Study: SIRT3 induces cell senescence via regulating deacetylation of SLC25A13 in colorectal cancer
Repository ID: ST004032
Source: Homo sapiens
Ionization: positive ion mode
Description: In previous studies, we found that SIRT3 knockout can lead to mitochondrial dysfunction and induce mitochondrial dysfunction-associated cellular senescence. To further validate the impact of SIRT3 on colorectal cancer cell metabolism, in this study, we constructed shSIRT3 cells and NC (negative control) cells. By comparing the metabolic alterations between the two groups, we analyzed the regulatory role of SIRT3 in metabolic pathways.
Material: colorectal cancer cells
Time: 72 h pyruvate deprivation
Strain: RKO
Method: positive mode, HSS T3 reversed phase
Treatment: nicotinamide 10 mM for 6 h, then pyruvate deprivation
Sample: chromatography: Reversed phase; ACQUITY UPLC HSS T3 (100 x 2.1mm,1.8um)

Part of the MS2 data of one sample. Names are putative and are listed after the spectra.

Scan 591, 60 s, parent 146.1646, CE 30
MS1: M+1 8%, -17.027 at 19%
55.9350 7
58.0658 6 C3H8N+ loss of C4H12N2
72.0813 100 C4H10N+ (*CCCCN)
72.9376 4
73.0846 5
75.0921 6 C3H11N2+ loss of C4H9N
84.0810 5
90.9479 10
100.0474 4
108.9582 4
112.1120 27
118.9672 6
129.1383 12 C7H17N2+ loss of NH3
136.9525 3
146.1646 8 precursor
Scan 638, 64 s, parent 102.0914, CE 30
56.0501 6 C3H6N+ loss of C2H6O
57.0341 16 C3H5O+ loss of C2H7N
57.0706 4
60.0450 100 C2H6NO+ loss of C3H6
71.0496 4
71.0734 4
74.0605 14 C3H8NO+ loss of C2H4
84.0447 9
85.0287 87
102.0914 56 precursor
Scan 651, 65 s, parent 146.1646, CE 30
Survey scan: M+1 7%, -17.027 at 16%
58.0658 7 C3H8N+ loss of C4H12N2
72.0812 100 C4H10N+ (*CCCCN)
73.0846 3
75.0921 6 C3H11N2+ loss of C4H9N
84.0811 52
112.1120 23
129.1384 9 C7H17N2+ loss of NH3
130.0860 13
146.1647 9 precursor
Scan 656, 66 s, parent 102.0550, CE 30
56.0502 9 C3H6N+ loss of CH2O2
57.0341 21 C3H5O+ loss of CH3NO
57.0705 5
58.0658 3
60.0450 100 C2H6NO+ loss of C2H2O
71.0497 6
71.0733 5
74.0604 16 C3H8NO+ loss of CO
84.0447 11 C4H6NO+ loss of H2O
84.0813 4
85.0287 100 C4H5O2+ loss of NH3
102.0550 26 precursor
Scan 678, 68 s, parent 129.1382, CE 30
58.0658 6 C3H8N+ loss of C4H9N
72.0813 4 C4H10N+ loss of C3H7N
84.0447 55
84.0811 100 C5H10N+ loss of C2H7N
86.9928 3
105.0035 6
112.1120 39 C7H14N+ loss of NH3
129.1384 19 precursor
Scan 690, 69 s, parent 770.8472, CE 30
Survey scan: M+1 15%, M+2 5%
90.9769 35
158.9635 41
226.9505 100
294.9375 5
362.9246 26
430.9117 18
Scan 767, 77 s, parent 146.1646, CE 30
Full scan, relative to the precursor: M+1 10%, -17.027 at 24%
58.0658 6 C3H8N+ loss of C4H12N2
72.0813 100 C4H10N+ (*CCCCN)
73.0845 4
75.0921 9 C3H11N2+ loss of C4H9N
82.0530 7
84.0811 29
108.0556 6
112.1120 27
129.1384 14 C7H17N2+ loss of NH3
130.0861 9
146.1646 10 precursor
Scan 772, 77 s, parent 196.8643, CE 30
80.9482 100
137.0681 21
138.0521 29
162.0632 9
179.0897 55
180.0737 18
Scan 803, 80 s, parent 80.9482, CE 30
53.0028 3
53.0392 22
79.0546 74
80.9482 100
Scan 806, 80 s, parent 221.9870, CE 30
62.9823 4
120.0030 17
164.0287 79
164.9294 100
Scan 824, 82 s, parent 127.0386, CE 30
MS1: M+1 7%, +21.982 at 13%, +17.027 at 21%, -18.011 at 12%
53.0392 2 C4H5+ loss of C2H2O3
55.0185 2 C3H3O+ loss of C3H4O2
55.0547 1 C4H7+ loss of C2O3
57.0340 1 C3H5O+ loss of C3H2O2
57.0454 1
69.0339 1 C4H5O+ loss of C2H2O2
71.0496 3 C4H7O+ loss of C2O2
81.0338 5 C5H5O+ loss of CH2O2
81.0448 1
81.0702 1
82.0655 4
86.0601 1
99.0443 2 C5H7O2+ loss of CO
100.0757 1
109.0284 10 C6H5O2+ loss of H2O
110.0236 1
110.0318 1
110.0600 1
127.0387 100 precursor
Scan 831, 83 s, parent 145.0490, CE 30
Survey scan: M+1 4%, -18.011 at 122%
53.0394 4
57.0341 5 C3H5O+ loss of C3H4O3
71.0496 33 C4H7O+ loss of C2H2O3
72.0813 10
81.0338 10 C5H5O+ loss of CH2O2 + H2O
85.0287 8 C4H5O2+ loss of C2H4O2
99.0441 100 C5H7O2+ loss of CH2O2
100.0477 5
100.0761 5
127.0386 23 C6H7O3+ loss of H2O
145.0490 20 precursor
Scan 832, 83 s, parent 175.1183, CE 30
60.0562 65
70.0656 79 C4H8N+
72.0813 6 C4H10N+
87.0442 3
97.0286 3
112.0869 5 C5H10N3+ loss of CH5NO2
113.0709 16 C5H9N2O+ loss of CH6N2O
114.0551 3
115.0864 6 C5H11N2O+ loss of CH4N2O
116.0705 60 C5H10NO2+ (*CCCC(N)C(=O)O)
130.0862 3
130.0971 20 C5H12N3O+ loss of CH3NO
157.1079 3 C6H13N4O+ loss of H2O
158.0919 20 C6H12N3O2+ loss of NH3
159.0759 32
175.1184 100 precursor
Scan 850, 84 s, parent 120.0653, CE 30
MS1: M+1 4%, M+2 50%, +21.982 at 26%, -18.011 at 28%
56.0501 55 C3H6N+ loss of CH2O2 + H2O
74.0605 100 C3H8NO+ loss of CH2O2
84.0447 5 C4H6NO+ loss of 2 H2O
93.0700 5
102.0550 27 C4H8NO2+ loss of H2O
102.0913 4
120.0653 6 precursor
Scan 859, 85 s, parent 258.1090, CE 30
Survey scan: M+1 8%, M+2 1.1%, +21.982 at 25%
80.9482 10
82.9452 10
86.0967 6 C5H12N+
104.1070 100 C5H14NO+
105.1102 4
124.9995 9 C2H6O4P+
142.9476 4
164.9295 7
184.0727 9 C5H15NO4P+ loss of C3H6O2
258.1088 30 precursor
Scan 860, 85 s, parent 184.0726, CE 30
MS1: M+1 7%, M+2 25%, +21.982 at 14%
58.0657 1
60.0814 8 C3H10N+ protonated trimethylamine
84.0811 4
86.0967 36 C5H12N+ loss of H3PO4
87.0999 1
120.9953 3
124.9996 20 C2H6O4P+ loss of C3H9N
166.0473 3
184.0727 100 precursor
Scan 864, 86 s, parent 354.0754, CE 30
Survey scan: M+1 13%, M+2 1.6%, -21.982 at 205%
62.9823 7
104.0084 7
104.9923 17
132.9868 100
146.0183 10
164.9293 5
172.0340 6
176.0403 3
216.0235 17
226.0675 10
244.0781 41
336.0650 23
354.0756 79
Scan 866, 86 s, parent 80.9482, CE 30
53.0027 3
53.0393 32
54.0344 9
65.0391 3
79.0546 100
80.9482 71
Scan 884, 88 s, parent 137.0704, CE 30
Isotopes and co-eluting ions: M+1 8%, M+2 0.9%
81.0701 1 C6H9+ loss of CN2O
92.0497 1 C6H6N+ loss of CH3NO
94.0653 8 C6H8N+ loss of HNCO
95.0858 1
96.0446 1 C5H6NO+ loss of C2H3N
110.0600 3 C6H8NO+ loss of HCN
137.0705 100 precursor
Scan 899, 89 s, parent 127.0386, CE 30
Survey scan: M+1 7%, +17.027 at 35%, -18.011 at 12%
53.0392 2 C4H5+ loss of C2H2O3
55.0186 3 C3H3O+ loss of C3H4O2
55.0548 1 C4H7+ loss of C2O3
57.0340 1 C3H5O+ loss of C3H2O2
57.0454 2
71.0497 3 C4H7O+ loss of C2O2
81.0338 4 C5H5O+ loss of CH2O2
81.0701 1
82.0655 4
86.0601 1
98.9843 6
99.0441 2 C5H7O2+ loss of CO
100.0759 3
109.0284 9 C6H5O2+ loss of H2O
110.0234 1
110.0314 1
110.0599 1
127.0387 100 precursor
Scan 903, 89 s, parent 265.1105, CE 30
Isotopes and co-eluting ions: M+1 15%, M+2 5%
80.9482 9
122.0711 100 C6H8N3+
123.0747 6
144.0473 25 C6H10NOS+
207.9714 8
Scan 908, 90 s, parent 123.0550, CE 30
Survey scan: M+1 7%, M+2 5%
67.0546 1 C5H7+ loss of CN2O
79.0549 1
80.0499 12 C5H6N+ loss of HNCO
81.0702 1
95.0494 4
95.0606 1 C5H7N2+ loss of CO
96.0446 6 C5H6NO+ loss of HCN
106.0288 1 C6H4NO+ loss of NH3
112.0394 1
123.0551 100 precursor

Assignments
591 (146.1646): C7H19N3, seen as [M+H]+. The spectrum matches spermidine, N(CCCN)CCCCN (MSI level 2).
638 (102.0914): The ion is C5H12NO+. Estimated probability 0.90.
651 (146.1646): Level 2: spermidine | C7H19N3 | [M+H]+ | NCCCCNCCCN
656 (102.0550): The ion is C4H8NO2+. Estimated probability 0.99.
678 (129.1382): The ion is C7H17N2+. Possibly formed in the source. Estimated probability 1.00.
690 (770.8472): Unassigned.
767 (146.1646): Neutral formula C7H19N3 ([M+H]+); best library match spermidine, SMILES C(CCCN)NCCCN. Compound class: Organic nitrogen compounds > Organonitrogen compounds.
772 (196.8643): No annotation.
803 (80.9482): Not annotated.
806 (221.9870): No annotation.
824 (127.0386): The ion is C6H7O3+.
831 (145.0490): The ion is C6H9O4+. Estimated probability 1.00.
832 (175.1183): [M+H]+, C6H14N4O2, N=C(N)NCCCC(N)C(=O)O, Arginine [level 2]. Belongs to Organic acids and derivatives / Carboxylic acids and derivatives.
850 (120.0653): Ion C4H10NO3+, likely [M+H]+ of C4H9NO3; structure open. Class: Carboxylic acids and derivatives.
Structure candidates for C4H9NO3 [M+H]+, most likely first: threonine, CC(O)C(N)C(=O)O, p=0.16; other, p=0.84
859 (258.1090): [M]+, C8H21NO6P, C[N+](C)(C)CCOP(=O)(O)OCC(O)CO, Glycero-3-phosphocholine [level 2]
860 (184.0726): Level 2: Phosphocholine | C5H15NO4P | [M]+ | C(C[N+](C)(C)C)OP(=O)(O)O
864 (354.0754): No annotation.
866 (80.9482): No confident match or formula.
884 (137.0704): The ion is C7H9N2O+. Class: Pyridines and derivatives. Estimated probability 1.00.
899 (127.0386): The ion is C6H7O3+. Estimated probability 1.00.
903 (265.1105): The ion is C12H17N4OS+. Class: Diazines. Estimated probability 1.00.
908 (123.0550): The ion is C6H7N2O+. Class: Pyridines and derivatives.
